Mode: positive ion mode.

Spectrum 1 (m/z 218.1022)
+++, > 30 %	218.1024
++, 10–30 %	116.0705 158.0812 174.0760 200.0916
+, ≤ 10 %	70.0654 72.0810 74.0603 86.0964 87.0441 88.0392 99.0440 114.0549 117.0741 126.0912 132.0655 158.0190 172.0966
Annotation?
Ion C9H16NO5+, likely [M+H]+ of C9H15NO5; structure open. Confidence 0.72. Observed at 0.3 min.
Peak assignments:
  70.0654 C4H8N+ (loss of C5H8O5)
  72.0810 C4H10N+ (loss of C5H6O5)
  74.0603 C3H8NO+ (loss of C6H8O4)
  86.0964 C5H12N+ (loss of C4H4O5)
  87.0441 C4H7O2+ (loss of C5H9NO3)
  88.0392 C3H6NO2+ (loss of C6H10O3)
  99.0440 C5H7O2+ (loss of C4H9NO3)
  114.0549 C5H8NO2+ (loss of C4H8O3)
  116.0705 C5H10NO2+ (loss of C4H6O3)
  126.0912 C7H12NO+ (loss of C2H4O4)
  132.0655 C5H10NO3+ (loss of C4H6O2)
  158.0812 C7H12NO3+ (loss of C2H4O2)
  172.0966 C8H14NO3+ (loss of CH2O2)
  174.0760 C7H12NO4+ (loss of C2H4O)
  200.0916 C9H14NO4+ (loss of H2O)
  218.1024 C9H16NO5+ precursor

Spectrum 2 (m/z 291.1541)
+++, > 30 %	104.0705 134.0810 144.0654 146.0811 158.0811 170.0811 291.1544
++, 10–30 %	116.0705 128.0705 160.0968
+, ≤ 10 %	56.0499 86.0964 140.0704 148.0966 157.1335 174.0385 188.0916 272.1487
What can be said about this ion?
Best ion formula, uncertain: C12H23N2O6+. Confidence 0.63. Observed at 0.4 min.
Peak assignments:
  56.0499 C3H6N+
  86.0964 C5H12N+
  104.0705 C4H10NO2+ (loss of C8H13NO4)
  116.0705 C5H10NO2+ (loss of C7H13NO4)
  128.0705 C6H10NO2+ (loss of C6H13NO4)
  134.0810 C5H12NO3+ (loss of C7H11NO3)
  140.0704 C7H10NO2+ (loss of C5H13NO4)
  144.0654 C6H10NO3+ (loss of C6H13NO3)
  146.0811 C6H12NO3+ (loss of C6H11NO3)
  148.0966 C6H14NO3+ (loss of C6H9NO3)
  157.1335 C8H17N2O+ (loss of C4H6O5)
  158.0811 C7H12NO3+ (loss of C5H11NO3)
  160.0968 C7H14NO3+ (loss of C5H9NO3)
  170.0811 C8H12NO3+ (loss of C4H11NO3)
  188.0916 C8H14NO4+ (loss of C4H9NO2)
  291.1544 C12H23N2O6+ precursor

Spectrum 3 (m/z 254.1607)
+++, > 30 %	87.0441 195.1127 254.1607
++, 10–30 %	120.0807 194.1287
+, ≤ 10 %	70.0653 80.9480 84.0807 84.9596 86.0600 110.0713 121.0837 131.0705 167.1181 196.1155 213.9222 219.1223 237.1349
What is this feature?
Composition C11H20N5O2+; not identified further. Likely class: Carboxylic acids and derivatives. Confidence 1.00. Observed at 0.4 min.
Peak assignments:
  70.0653 C4H8N+ (loss of C7H12N4O2)
  87.0441 C4H7O2+ (loss of C7H13N5)
  120.0807 C8H10N+ (loss of C3H10N4O2)
  167.1181 C9H15N2O+ (loss of C2H5N3O)
  194.1287 C10H16N3O+ (loss of CH4N2O)
  195.1127 C10H15N2O2+ (loss of CH5N3)
  237.1349 C11H17N4O2+ (loss of NH3)
  254.1607 C11H20N5O2+ precursor

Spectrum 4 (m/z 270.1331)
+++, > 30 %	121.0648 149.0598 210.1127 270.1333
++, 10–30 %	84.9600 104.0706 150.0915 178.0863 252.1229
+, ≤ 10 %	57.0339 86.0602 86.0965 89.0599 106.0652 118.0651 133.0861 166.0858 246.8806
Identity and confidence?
Ion C13H20NO5+, likely [M+H]+ of C13H19NO5; structure open. Likely class: Carboxylic acids and derivatives. Confidence 0.98. Observed at 1.0 min.
Peak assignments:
  89.0599 C4H9O2+ (loss of C9H11NO3)
  104.0706 C4H10NO2+ (loss of C9H10O3)
  106.0652 C7H8N+ (loss of C6H12O5)
  118.0651 C8H8N+ (loss of C5H12O5)
  121.0648 C8H9O+ (loss of C5H11NO4)
  133.0861 C6H13O3+ (loss of C7H7NO2)
  149.0598 C9H9O2+ (loss of C4H11NO3)
  150.0915 C9H12NO+ (loss of C4H8O4)
  178.0863 C10H12NO2+ (loss of C3H8O3)
  210.1127 C11H16NO3+ (loss of C2H4O2)
  252.1229 C13H18NO4+ (loss of H2O)
  270.1333 C13H20NO5+ precursor
Ranked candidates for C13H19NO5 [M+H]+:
  COC(=O)C(NCC(O)C(O)CO)c1ccccc1 (in silico) 14%
  O=C(O)C(Cc1ccccc1)NCC(O)C(O)CO 4%
  not listed 82%

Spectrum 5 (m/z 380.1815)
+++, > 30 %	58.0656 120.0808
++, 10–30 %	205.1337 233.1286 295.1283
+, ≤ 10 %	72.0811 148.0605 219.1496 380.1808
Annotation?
Ion C18H26N3O6+, likely [M+H]+ of C18H25N3O6; structure open. Confidence 1.00. Observed at 1.2 min.
Peak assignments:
  58.0656 C3H8N+
  72.0811 C4H10N+
  120.0808 C8H10N+
  148.0605 C5H10NO4+
  205.1337 C12H17N2O+ (loss of C6H9NO5)
  219.1496 C13H19N2O+ (loss of C5H7NO5)
  233.1286 C13H17N2O2+ (loss of C5H9NO4)
  295.1283 C14H19N2O5+ (loss of C4H7NO)
  380.1808 C18H26N3O6+ precursor

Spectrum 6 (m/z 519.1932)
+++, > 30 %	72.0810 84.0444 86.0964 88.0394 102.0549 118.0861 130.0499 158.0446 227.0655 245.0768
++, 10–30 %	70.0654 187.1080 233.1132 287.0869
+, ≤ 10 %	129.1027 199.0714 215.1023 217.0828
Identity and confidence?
Ion C20H31N4O12+, likely [M+H]+ of C20H30N4O12; structure open. Likely class: Carboxylic acids and derivatives. Confidence 0.97. Observed at 1.4 min.
Peak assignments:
  70.0654 C4H8N+
  72.0810 C4H10N+
  84.0444 C4H6NO+
  86.0964 C5H12N+
  88.0394 C3H6NO2+
  102.0549 C4H8NO2+
  118.0861 C5H12NO2+
  129.1027 C6H13N2O+
  130.0499 C5H8NO3+
  158.0446 C6H8NO4+
  187.1080 C8H15N2O3+
  199.0714 C8H11N2O4+
  215.1023 C9H15N2O4+
  217.0828 C8H13N2O5+
  227.0655 C9H11N2O5+
  233.1132 C9H17N2O5+
  245.0768 C9H13N2O6+
  287.0869 C11H15N2O7+
Ranked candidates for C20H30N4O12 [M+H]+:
  CC(=O)NC(CC(=O)O)C(=O)NC(CCC(=O)O)C(=O)NC(CC(=O)O)C(=O)NC(C(=O)O)C(C)C (in silico) 17%
  CC(=O)NC(CC(=O)O)C(=O)NC(CCC(=O)O)C(=O)NC(C(=O)NC(CC(=O)O)C(=O)O)C(C)C 5%
  CC(=O)N(C(=O)C(NC(=O)C(CCC(=O)O)NC(=O)C(N)CC(=O)O)C(C)C)C(CC(=O)O)C(=O)O 4%
  not listed 74%

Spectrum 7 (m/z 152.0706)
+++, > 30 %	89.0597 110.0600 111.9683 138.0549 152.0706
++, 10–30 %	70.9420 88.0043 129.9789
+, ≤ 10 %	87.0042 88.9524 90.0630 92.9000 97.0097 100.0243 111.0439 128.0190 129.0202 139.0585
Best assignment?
Ion C8H10NO2+, likely [M+H]+ of C8H9NO2; structure open. Likely class: Pyridines and derivatives. Confidence 0.96. Observed at 1.8 min.
Peak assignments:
  110.0600 C6H8NO+ (loss of C2H2O)
  111.0439 C6H7O2+ (loss of C2H3N)
  138.0549 C7H8NO2+ (loss of CH2)
  152.0706 C8H10NO2+ precursor

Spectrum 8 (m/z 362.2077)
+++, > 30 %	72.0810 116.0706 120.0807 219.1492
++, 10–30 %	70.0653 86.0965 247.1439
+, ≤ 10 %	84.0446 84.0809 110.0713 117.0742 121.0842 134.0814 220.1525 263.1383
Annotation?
Ion C19H28N3O4+, likely [M+H]+ of C19H27N3O4; structure open. Likely class: Carboxylic acids and derivatives. Confidence 0.88. Observed at 1.8 min.
Peak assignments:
  70.0653 C4H8N+
  72.0810 C4H10N+
  86.0965 C5H12N+
  116.0706 C5H10NO2+
  120.0807 C8H10N+
  219.1492 C13H19N2O+ (loss of C6H9NO3)
  247.1439 C14H19N2O2+ (loss of C5H9NO2)
  263.1383 C14H19N2O3+ (loss of C5H9NO)
Ranked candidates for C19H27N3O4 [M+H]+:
  Val-Phe-Pro, CC(C)C(N)C(=O)NC(Cc1ccccc1)C(=O)N1CCCC1C(=O)O 43%
  not listed 57%

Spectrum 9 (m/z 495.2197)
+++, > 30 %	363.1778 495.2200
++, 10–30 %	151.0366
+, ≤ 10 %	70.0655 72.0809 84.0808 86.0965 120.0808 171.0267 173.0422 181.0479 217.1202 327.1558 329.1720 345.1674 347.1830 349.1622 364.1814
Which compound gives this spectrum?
Ion C23H36NaO10+, likely [M+Na]+ of C23H36O10; structure open. Confidence 0.99. Observed at 2.1 min.
Peak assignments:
  151.0366 C6H8NaO3+
  329.1720 C18H26NaO4+ (loss of C5H10O6)
  345.1674 C18H26NaO5+ (loss of C5H10O5)
  347.1830 C18H28NaO5+ (loss of C5H8O5)
  349.1622 C17H26NaO6+ (loss of C6H10O4)
  363.1778 C18H28NaO6+ (loss of C5H8O4)
  495.2200 C23H36NaO10+ precursor

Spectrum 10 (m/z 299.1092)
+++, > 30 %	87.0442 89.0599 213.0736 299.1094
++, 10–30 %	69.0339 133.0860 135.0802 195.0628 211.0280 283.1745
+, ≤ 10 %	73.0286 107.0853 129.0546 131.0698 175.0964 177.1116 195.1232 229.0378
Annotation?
Ion C12H20NaO7+, likely [M+Na]+ of C12H20O7; structure open. Confidence 0.94. Observed at 2.3 min.
Peak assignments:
  69.0339 C4H5O+
  73.0286 C3H5O2+
  87.0442 C4H7O2+
  89.0599 C4H9O2+
  107.0853 C8H11+ (loss of C4H9NaO7)
  129.0546 C6H9O3+ (loss of C6H11NaO4)
  131.0698 C6H11O3+ (loss of C6H9NaO4)
  133.0860 C6H13O3+ (loss of C6H7NaO4)
  135.0802 C9H11O+ (loss of C3H9NaO6)
  175.0964 C8H15O4+ (loss of C4H5NaO3)
  177.1116 C8H17O4+ (loss of C4H3NaO3)
  195.0628 C8H12NaO4+ (loss of C4H8O3)
  195.1232 C8H19O5+ (loss of C4HNaO2)
  213.0736 C8H14NaO5+ (loss of C4H6O2)
  299.1094 C12H20NaO7+ precursor

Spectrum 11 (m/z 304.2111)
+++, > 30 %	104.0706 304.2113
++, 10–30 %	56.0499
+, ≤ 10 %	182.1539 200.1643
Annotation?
Best ion formula, uncertain: C15H30NO5+. Confidence 0.67. Observed at 2.3 min.
Peak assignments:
  56.0499 C3H6N+
  104.0706 C4H10NO2+
  182.1539 C11H20NO+ (loss of C4H10O4)
  304.2113 C15H30NO5+ precursor

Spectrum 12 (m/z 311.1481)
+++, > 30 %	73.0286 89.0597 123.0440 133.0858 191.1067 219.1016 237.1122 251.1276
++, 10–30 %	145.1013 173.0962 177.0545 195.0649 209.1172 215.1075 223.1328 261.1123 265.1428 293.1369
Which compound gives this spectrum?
Ion C16H23O6+, likely [M+H]+ of C16H22O6; structure open. Confidence 0.95. Observed at 2.4 min.
Peak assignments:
  73.0286 C3H5O2+
  89.0597 C4H9O2+
  123.0440 C7H7O2+ (loss of C9H16O4)
  133.0858 C6H13O3+ (loss of C10H10O3)
  145.1013 C11H13+ (loss of C5H10O6)
  173.0962 C12H13O+ (loss of C4H10O5)
  177.0545 C10H9O3+ (loss of C6H14O3)
  191.1067 C12H15O2+ (loss of C4H8O4)
  195.0649 C10H11O4+ (loss of C6H12O2)
  209.1172 C12H17O3+ (loss of C4H6O3)
  215.1075 C14H15O2+ (loss of C2H8O4)
  219.1016 C13H15O3+ (loss of C3H8O3)
  223.1328 C13H19O3+ (loss of C3H4O3)
  237.1122 C13H17O4+ (loss of C3H6O2)
  251.1276 C14H19O4+ (loss of C2H4O2)
  261.1123 C15H17O4+ (loss of CH6O2)
  265.1428 C15H21O4+ (loss of CH2O2)

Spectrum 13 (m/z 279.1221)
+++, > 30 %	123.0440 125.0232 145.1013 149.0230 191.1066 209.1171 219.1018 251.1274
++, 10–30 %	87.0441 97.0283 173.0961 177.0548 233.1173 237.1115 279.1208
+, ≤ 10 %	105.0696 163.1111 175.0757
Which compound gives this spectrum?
Composition C15H19O5+; not identified further. Confidence 1.00. Observed at 2.4 min.
Peak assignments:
  87.0441 C4H7O2+ (loss of C11H12O3)
  97.0283 C5H5O2+ (loss of C10H14O3)
  105.0696 C8H9+ (loss of C7H10O5)
  123.0440 C7H7O2+ (loss of C8H12O3)
  125.0232 C6H5O3+ (loss of C9H14O2)
  145.1013 C11H13+ (loss of C4H6O5)
  149.0230 C8H5O3+ (loss of C7H14O2)
  163.1111 C11H15O+ (loss of C4H4O4)
  173.0961 C12H13O+ (loss of C3H6O4)
  175.0757 C11H11O2+ (loss of C4H8O3)
  177.0548 C10H9O3+ (loss of C5H10O2)
  191.1066 C12H15O2+ (loss of C3H4O3)
  209.1171 C12H17O3+ (loss of C3H2O2)
  219.1018 C13H15O3+ (loss of C2H4O2)
  233.1173 C14H17O3+ (loss of CH2O2)
  237.1115 C13H17O4+ (loss of C2H2O)
  251.1274 C14H19O4+ (loss of CO)
  279.1208 C15H19O5+ precursor

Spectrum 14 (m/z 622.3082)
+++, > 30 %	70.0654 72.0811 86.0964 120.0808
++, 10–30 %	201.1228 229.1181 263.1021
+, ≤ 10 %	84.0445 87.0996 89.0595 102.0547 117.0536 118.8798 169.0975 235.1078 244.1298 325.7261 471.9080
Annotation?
Ion C29H44N5O10+, likely [M+H]+ of C29H43N5O10; structure open. Confidence 0.95. Observed at 2.5 min.
Peak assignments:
  70.0654 C4H8N+
  72.0811 C4H10N+
  84.0445 C4H6NO+
  86.0964 C5H12N+
  89.0595 C4H9O2+
  102.0547 C4H8NO2+
  120.0808 C8H10N+
  169.0975 C8H13N2O2+
  201.1228 C9H17N2O3+
  229.1181 C10H17N2O4+
  235.1078 C12H15N2O3+
  244.1298 C10H18N3O4+
  263.1021 C13H15N2O4+

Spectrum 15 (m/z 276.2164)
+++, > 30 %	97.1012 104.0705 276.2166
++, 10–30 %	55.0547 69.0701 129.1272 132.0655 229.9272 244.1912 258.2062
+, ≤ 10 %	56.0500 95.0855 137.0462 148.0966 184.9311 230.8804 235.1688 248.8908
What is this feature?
Composition C14H30NO4+; not identified further. Confidence 0.99. Observed at 2.7 min.
Peak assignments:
  55.0547 C4H7+
  56.0500 C3H6N+
  69.0701 C5H9+
  95.0855 C7H11+ (loss of C7H19NO4)
  97.1012 C7H13+ (loss of C7H17NO4)
  104.0705 C4H10NO2+ (loss of C10H20O2)
  129.1272 C8H17O+ (loss of C6H13NO3)
  132.0655 C5H10NO3+ (loss of C9H20O)
  148.0966 C6H14NO3+ (loss of C8H16O)
  244.1912 C13H26NO3+ (loss of CH4O)
  258.2062 C14H28NO3+ (loss of H2O)
  276.2166 C14H30NO4+ precursor

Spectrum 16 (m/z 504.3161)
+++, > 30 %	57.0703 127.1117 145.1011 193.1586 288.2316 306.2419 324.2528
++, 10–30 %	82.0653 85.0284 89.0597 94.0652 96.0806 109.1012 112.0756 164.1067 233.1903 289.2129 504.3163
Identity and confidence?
Ion C25H46NO9+, likely [M+H]+ of C25H45NO9; structure open. Confidence 0.83. Observed at 2.8 min.
Peak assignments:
  57.0703 C4H9+
  82.0653 C5H8N+
  85.0284 C4H5O2+
  89.0597 C4H9O2+
  94.0652 C6H8N+
  96.0806 C6H10N+
  109.1012 C8H13+
  112.0756 C6H10NO+
  127.1117 C8H15O+
  145.1011 C11H13+
  164.1067 C10H14NO+
  193.1586 C13H21O+
  233.1903 C16H25O+
  306.2419 C19H32NO2+ (loss of C6H14O7)
  324.2528 C19H34NO3+ (loss of C6H12O6)
  504.3163 C25H46NO9+ precursor

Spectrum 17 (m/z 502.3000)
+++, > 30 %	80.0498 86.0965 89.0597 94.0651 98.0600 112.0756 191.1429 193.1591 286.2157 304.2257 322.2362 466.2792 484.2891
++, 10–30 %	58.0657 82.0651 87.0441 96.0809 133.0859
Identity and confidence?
Ion C25H44NO9+, likely [M+H]+ of C25H43NO9; structure open. Confidence 0.91. Observed at 2.9 min.
Peak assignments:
  58.0657 C3H8N+
  80.0498 C5H6N+
  82.0651 C5H8N+
  86.0965 C5H12N+
  87.0441 C4H7O2+
  89.0597 C4H9O2+
  94.0651 C6H8N+
  96.0809 C6H10N+
  98.0600 C5H8NO+
  112.0756 C6H10NO+
  133.0859 C6H13O3+
  191.1429 C13H19O+
  193.1591 C13H21O+
  304.2257 C19H30NO2+ (loss of C6H14O7)
  322.2362 C19H32NO3+ (loss of C6H12O6)
  466.2792 C25H40NO7+ (loss of 2 H2O)
  484.2891 C25H42NO8+ (loss of H2O)

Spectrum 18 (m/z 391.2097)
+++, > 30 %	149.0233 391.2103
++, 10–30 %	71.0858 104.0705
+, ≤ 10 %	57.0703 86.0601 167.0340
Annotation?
Ion C20H32NaO6+, likely [M+Na]+ of C20H32O6; structure open. Confidence 0.96. Observed at 2.9 min.
Peak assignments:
  57.0703 C4H9+
  71.0858 C5H11+
  149.0233 C8H5O3+
  167.0340 C8H7O4+
  391.2103 C20H32NaO6+ precursor

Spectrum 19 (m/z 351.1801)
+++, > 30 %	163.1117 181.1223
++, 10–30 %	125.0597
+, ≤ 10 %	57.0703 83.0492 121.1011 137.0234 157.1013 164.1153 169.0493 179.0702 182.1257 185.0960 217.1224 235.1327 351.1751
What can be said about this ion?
Best ion formula, uncertain: C19H27O6+. Confidence 0.82. Observed at 2.9 min.
Peak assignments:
  57.0703 C4H9+
  121.1011 C9H13+
  125.0597 C7H9O2+
  157.1013 C12H13+ (loss of C7H14O6)
  163.1117 C11H15O+ (loss of C8H12O5)
  181.1223 C11H17O2+ (loss of C8H10O4)
  185.0960 C13H13O+ (loss of C6H14O5)
  217.1224 C14H17O2+ (loss of C5H10O4)
  235.1327 C14H19O3+ (loss of C5H8O3)

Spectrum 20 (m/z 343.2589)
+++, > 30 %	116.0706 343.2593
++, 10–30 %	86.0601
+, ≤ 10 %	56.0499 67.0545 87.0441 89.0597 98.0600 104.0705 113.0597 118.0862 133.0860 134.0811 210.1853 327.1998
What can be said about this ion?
Formula only (level 4): C18H34N2O4, [M+H]+. Observed at 2.9 min.
Peak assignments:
  86.0601 C4H8NO+
  116.0706 C5H10NO2+
  118.0862 C5H12NO2+
  134.0811 C5H12NO3+
  210.1853 C13H24NO+ (loss of C5H11NO3)
  343.2593 C18H35N2O4+ precursor

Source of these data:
Source given for the study: environmental samples
Acquired on: Q Exactive
Preparation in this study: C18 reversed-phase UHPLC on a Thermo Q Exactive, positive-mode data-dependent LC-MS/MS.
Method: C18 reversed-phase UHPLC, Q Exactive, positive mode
Title: EMP 500 Metabolomics
